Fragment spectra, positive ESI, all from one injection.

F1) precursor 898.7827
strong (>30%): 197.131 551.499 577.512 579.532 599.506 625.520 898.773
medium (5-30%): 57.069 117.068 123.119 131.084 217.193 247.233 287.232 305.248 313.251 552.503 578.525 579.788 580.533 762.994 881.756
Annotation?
Lipid: TG 54:5 (C57H100O6, [M+NH4]+).
Peak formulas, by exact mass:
  m/z 313.251 C22H33O+
  m/z 579.532 C37H71O4+
  m/z 625.520 C41H69O4+
  m/z 881.756 C57H101O6+ (NH3 lost)

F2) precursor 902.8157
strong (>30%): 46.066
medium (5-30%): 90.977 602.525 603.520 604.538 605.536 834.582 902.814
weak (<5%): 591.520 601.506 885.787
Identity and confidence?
Ion formula C57H108NO6+; adduct and structure open.
Peak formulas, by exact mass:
  m/z 602.525 C39H70O4+•
  m/z 603.520 C38H69NO4+•
  m/z 885.787 C57H105O6+ (NH3 lost)
  m/z 902.814 precursor

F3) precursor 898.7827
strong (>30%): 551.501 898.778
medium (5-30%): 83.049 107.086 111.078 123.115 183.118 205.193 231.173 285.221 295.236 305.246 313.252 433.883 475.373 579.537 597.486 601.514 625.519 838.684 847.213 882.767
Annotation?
Formula only (level 4): ion C57H104NO6+; adduct uncertain.
Peak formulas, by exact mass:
  m/z 83.049 C5H7O+
  m/z 107.086 C8H11+
  m/z 231.173 C16H23O+
  m/z 285.221 C20H29O+
  m/z 305.246 C20H33O2+
  m/z 313.252 C22H33O+
  m/z 551.501 C35H67O4+
  m/z 579.537 C40H69NO+•
  m/z 597.486 C39H65O4+
  m/z 625.519 C41H69O4+
  m/z 882.767 C57H102O6+•
  m/z 898.778 precursor

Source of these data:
Source: Homo sapiens
Instrument: 6545 Q-TOF LC/MS
Study: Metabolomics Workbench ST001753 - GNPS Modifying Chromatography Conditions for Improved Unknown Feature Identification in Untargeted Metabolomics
Keywords: GNPS
